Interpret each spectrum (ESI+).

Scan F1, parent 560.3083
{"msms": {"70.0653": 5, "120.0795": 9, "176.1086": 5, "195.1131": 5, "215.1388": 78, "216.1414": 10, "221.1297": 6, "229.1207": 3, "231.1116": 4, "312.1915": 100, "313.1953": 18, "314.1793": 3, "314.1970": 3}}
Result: C28H42N5O7+; most likely C28H41N5O7 as [M+H]+. No structure assigned. RT = 194 s.
Assigned peaks: 70.0653 C4H8N+; 120.0795 C8H10N+; 215.1388 C10H19N2O3+; 312.1915 C15H26N3O4+
Ranked candidates for C28H41N5O7 [M+H]+: CC(C)C(NC(=O)C1CCCN1C(=O)C1CCCN1C(=O)C(NC(=O)C(N)Cc1ccccc1)C(C)O)C(=O)O (in silico), p=0.22; not listed, p=0.78

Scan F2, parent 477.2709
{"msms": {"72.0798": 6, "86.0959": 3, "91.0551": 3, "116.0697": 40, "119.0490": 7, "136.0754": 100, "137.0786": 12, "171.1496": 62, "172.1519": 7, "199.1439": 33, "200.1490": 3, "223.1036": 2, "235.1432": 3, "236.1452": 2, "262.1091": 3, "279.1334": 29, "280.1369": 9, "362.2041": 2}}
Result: C24H37N4O6+; most likely C24H36N4O6 as [M+H]+. No structure assigned. RT = 171 s.
Assigned peaks: 72.0798 C4H10N+; 116.0697 C5H10NO2+; 119.0490 C8H7O+; 136.0754 C8H10NO+; 199.1439 C10H19N2O2+; 279.1334 C14H19N2O4+
Ranked candidates for C24H36N4O6 [M+H]+: CC(C)C(N)C(=O)NC(C(=O)NC(Cc1ccc(O)cc1)C(=O)N1CCCC1C(=O)O)C(C)C (in silico), p=0.22; not listed, p=0.78

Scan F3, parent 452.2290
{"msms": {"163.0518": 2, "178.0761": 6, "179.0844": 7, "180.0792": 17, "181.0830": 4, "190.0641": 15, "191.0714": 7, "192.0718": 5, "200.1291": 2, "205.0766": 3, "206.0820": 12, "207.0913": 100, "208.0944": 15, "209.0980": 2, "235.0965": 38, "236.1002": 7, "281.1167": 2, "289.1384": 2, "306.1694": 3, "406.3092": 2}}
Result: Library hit: Valeryl-4-hydroxyvalsartan; C24H29N5O4; [M+H]+; C(=O)(O)C(C(C)C)N(Cc1ccc(-c2ccccc2-c2nn[nH]n2)cc1)C(=O)CCC(C)O. RT = 264 s.
Assigned peaks: 179.0844 C14H11+; 180.0792 C13H10N+; 190.0641 C14H8N+; 206.0820 C14H10N2+•; 207.0913 C14H11N2+

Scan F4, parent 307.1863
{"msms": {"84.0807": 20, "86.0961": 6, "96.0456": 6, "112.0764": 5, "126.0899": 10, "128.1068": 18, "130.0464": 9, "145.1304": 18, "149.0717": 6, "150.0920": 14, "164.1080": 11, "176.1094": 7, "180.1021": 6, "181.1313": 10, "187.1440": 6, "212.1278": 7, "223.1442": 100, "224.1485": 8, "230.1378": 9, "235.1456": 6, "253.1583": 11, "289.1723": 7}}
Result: C13H27N2O6+; most likely C13H26N2O6 as [M+H]+. No structure assigned. Likely class: Organooxygen compounds. RT = 17 s.
Assigned peaks: 84.0807 C5H10N+; 86.0961 C5H12N+; 126.0899 C7H12NO+; 128.1068 C7H14NO+; 180.1021 C10H14NO2+; 187.1440 C9H19N2O2+; 212.1278 C11H18NO3+ (C2H9NO3 lost); 223.1442 C12H19N2O2+ (CH8O4 lost); 230.1378 C11H20NO4+ (C2H7NO2 lost)
Ranked candidates for C13H26N2O6 [M+H]+: CC(=O)NCCCCCNCC(=O)C(O)C(O)C(O)CO (in silico), p=0.18; CC(=O)NCCCCCNCC1(O)OC(CO)C(O)C1O (in silico), p=0.03; not listed, p=0.79

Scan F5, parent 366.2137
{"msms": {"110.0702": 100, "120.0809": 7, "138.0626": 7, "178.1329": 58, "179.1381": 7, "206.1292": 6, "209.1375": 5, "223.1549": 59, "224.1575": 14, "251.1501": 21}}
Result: C17H28N5O4+; most likely C17H27N5O4 as [M+H]+. No structure assigned. Likely class: Carboxylic acids and derivatives. RT = 40 s.
Assigned peaks: 110.0702 C5H8N3+; 120.0809 C8H10N+; 178.1329 C10H16N3+; 223.1549 C11H19N4O+; 251.1501 C12H19N4O2+
Ranked candidates for C17H27N5O4 [M+H]+: CC(C)CC(NC(=O)C(N)Cc1cnc[nH]1)C(=O)N1CCCC1C(=O)O, p=0.44; CCC(C)C(NC(=O)C(N)Cc1cnc[nH]1)C(=O)N1CCCC1C(=O)O, p=0.16; not listed, p=0.40

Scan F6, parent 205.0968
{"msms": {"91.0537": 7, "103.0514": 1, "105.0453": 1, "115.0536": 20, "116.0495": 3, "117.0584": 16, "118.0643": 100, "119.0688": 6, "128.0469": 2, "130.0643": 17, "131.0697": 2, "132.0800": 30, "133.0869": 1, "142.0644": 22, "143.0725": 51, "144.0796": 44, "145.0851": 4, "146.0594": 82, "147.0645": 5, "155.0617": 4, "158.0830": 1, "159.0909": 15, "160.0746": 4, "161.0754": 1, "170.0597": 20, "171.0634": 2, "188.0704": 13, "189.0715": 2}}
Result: Level 2: Tryptophan | C11H12N2O2 | [M+H]+ | NC(Cc1c[nH]c2ccccc12)C(=O)O. Class: Indoles and derivatives. RT = 55 s.
Assigned peaks: 91.0537 C7H7+; 115.0536 C9H7+ (C2H6N2O2 lost); 118.0643 C8H8N+ (C3H5NO2 lost); 130.0643 C9H8N+ indolylmethyl (quinolinium); 132.0800 C9H10N+ (C2H3NO2 lost); 142.0644 C10H8N+ (CH5NO2 lost); 143.0725 C10H9N+•; 144.0796 C10H10N+ (CH3NO2 lost); 146.0594 C9H8NO+ (C2H5NO lost); 159.0909 C10H11N2+ tryptophan immonium; 170.0597 C11H8NO+ (H2O + NH3 lost); 188.0704 C11H10NO2+ (NH3 lost)

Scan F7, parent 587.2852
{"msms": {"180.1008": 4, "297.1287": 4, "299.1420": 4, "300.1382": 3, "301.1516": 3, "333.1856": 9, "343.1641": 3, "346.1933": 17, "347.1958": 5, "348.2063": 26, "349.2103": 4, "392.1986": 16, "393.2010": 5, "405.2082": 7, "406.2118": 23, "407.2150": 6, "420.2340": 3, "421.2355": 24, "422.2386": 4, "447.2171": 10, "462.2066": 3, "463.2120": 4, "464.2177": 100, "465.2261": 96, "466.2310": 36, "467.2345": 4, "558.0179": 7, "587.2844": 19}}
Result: C33H39N4O6+; most likely C33H38N4O6 as [M+H]+. No structure assigned. RT = 279 s.
Assigned peaks: 299.1420 C22H19O+; 348.2063 C22H26N3O+; 392.1986 C28H26NO+; 406.2118 C24H28N3O3+; 587.2844 precursor
Ranked candidates for C33H38N4O6 [M+H]+: C=CC1=C(C)C(Cc2[nH]c(C=c3[nH]c(=CC4=NC(=O)C(C)C4=CC)c(C)c3CCC(=O)O)c(CCC(=O)O)c2C)NC1=O, p=0.22; not listed, p=0.78

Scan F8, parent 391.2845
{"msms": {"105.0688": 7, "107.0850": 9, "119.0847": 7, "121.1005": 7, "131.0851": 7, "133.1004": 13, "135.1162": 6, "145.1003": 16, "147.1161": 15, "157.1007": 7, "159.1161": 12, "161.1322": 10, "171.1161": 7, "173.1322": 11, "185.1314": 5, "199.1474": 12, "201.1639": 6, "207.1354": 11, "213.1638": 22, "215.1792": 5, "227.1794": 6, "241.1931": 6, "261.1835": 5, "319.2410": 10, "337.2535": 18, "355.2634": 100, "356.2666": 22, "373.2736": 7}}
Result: C24H40O5, seen as [M+H-H2O]+. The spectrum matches cholic acid, CC(CCC(=O)O)C1CCC2C3C(O)CC4CC(O)CCC4(C)C3CC(O)C12C (MSI level 2). RT = 274 s.
Assigned peaks: 105.0688 C8H9+; 107.0850 C8H11+; 119.0847 C9H11+; 121.1005 C9H13+; 131.0851 C10H11+; 133.1004 C10H13+; 135.1162 C10H15+; 145.1003 C11H13+; 147.1161 C11H15+; 157.1007 C12H13+; 159.1161 C12H15+; 161.1322 C12H17+; 171.1161 C13H15+; 173.1322 C13H17+; 185.1314 C14H17+; 199.1474 C15H19+; 201.1639 C15H21+; 213.1638 C16H21+; 215.1792 C16H23+; 227.1794 C17H23+; 241.1931 C18H25+; 261.1835 C17H25O2+; 319.2410 C24H31+ (H8O4 lost); 355.2634 C24H35O2+ (2 H2O lost); 373.2736 C24H37O3+ (H2O lost)

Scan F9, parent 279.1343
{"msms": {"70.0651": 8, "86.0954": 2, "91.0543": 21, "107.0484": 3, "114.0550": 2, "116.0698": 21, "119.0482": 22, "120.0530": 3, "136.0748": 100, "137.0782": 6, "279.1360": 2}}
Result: Putatively tyrosyl-proline (C14H18N2O4, [M+H]+): NC(Cc1ccc(O)cc1)C(=O)N1CCCC1C(=O)O. RT = 40 s.
Assigned peaks: 70.0651 C4H8N+ pyrrolinium (proline/pyrrolidine immonium); 91.0543 C7H7+ benzyl/tropylium; 114.0550 C5H8NO2+; 116.0698 C5H10NO2+; 119.0482 C8H7O+; 136.0748 C8H10NO+ tyrosine immonium

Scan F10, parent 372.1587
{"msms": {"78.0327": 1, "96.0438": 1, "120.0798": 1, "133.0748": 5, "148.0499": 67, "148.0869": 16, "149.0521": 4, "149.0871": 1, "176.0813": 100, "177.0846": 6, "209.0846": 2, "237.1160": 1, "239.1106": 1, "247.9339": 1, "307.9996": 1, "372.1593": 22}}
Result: [M+H]+, C19H22ClN5O, c1(Cl)cccc(N2CCN(CCCn3nc4ccccn4c3=O)CC2)c1, Trazodone [level 2] Stereochemistry is not determined. Compound class: Organoheterocyclic compounds / Diazinanes. RT = 227 s.
Assigned peaks: 78.0327 C5H4N+; 96.0438 C5H6NO+; 133.0748 C8H9N2+; 148.0499 C7H6N3O+; 148.0869 C8H10N3+; 176.0813 C9H10N3O+; 372.1593 precursor

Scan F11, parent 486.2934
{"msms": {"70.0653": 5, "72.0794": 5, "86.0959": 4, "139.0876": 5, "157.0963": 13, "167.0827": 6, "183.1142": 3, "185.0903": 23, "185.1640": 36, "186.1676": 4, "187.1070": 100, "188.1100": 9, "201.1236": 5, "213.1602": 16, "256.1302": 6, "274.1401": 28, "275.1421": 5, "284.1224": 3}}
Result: C22H40N5O7+; most likely C22H39N5O7 as [M+H]+. No structure assigned. RT = 137 s.
Assigned peaks: 70.0653 C4H8N+; 157.0963 C7H13N2O2+; 185.0903 C8H13N2O3+; 185.1640 C10H21N2O+; 187.1070 C8H15N2O3+; 201.1236 C9H17N2O3+
Ranked candidates for C22H39N5O7 [M+H]+: CC(C)CC(NC(=O)C(N)C(C)C)C(=O)NC(CO)C(=O)N1CCCC1C(=O)NC(C)C(=O)O, p=0.11; CCC(C)C(NC(=O)C(N)C(C)C)C(=O)NC(CO)C(=O)N1CCCC1C(=O)NC(C)C(=O)O (in silico), p=0.03; not listed, p=0.86

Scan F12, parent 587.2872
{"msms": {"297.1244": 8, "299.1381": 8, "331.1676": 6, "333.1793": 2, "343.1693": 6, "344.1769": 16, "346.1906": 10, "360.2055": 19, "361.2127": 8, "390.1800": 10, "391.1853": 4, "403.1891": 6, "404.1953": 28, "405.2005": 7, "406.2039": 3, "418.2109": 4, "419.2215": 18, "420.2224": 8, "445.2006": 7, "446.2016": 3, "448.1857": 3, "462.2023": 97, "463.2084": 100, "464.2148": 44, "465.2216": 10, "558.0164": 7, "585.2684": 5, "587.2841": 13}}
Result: C33H39N4O6+; most likely C33H38N4O6 as [M+H]+. No structure assigned. Likely class: Tetrapyrroles and derivatives. RT = 284 s.
Assigned peaks: 299.1381 C17H19N2O3+; 331.1676 C23H23O2+; 343.1693 C24H23O2+; 344.1769 C24H24O2+•; 346.1906 C22H24N3O+; 360.2055 C23H26N3O+; 390.1800 C23H24N3O3+; 403.1891 C26H27O4+; 404.1953 C24H26N3O3+; 418.2109 C25H28N3O3+; 445.2006 C28H29O5+; 463.2084 C28H31O6+; 587.2841 precursor
Ranked candidates for C33H38N4O6 [M+H]+: C=CC1=C(C)C(=O)NC1=CC1=NC(=Cc2[nH]c(CC3NC(=O)C(CC)=C3C)c(C)c2CCC(=O)O)C(CCC(=O)O)=C1C (in silico), p=0.12; not listed, p=0.88

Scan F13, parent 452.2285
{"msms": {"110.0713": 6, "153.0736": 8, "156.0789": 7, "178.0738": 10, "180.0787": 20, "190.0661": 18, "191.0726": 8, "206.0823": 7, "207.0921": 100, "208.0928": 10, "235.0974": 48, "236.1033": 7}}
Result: Level 2: Valeryl-4-hydroxyvalsartan | C24H29N5O4 | [M+H]+ | CC(O)CCC(=O)N(Cc1ccc(-c2ccccc2-c2nn[nH]n2)cc1)C(C(=O)O)C(C)C. RT = 262 s.
Assigned peaks: 235.0974 C14H11N4+

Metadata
Species: Homo sapiens
Mass spectrometer: impact
Sample: material: feces; treatment: surgery (ileocolonic resection or colectomy); clinical group: Crohn's disease
Study: SEED Grants - IBD Fecal
MassIVE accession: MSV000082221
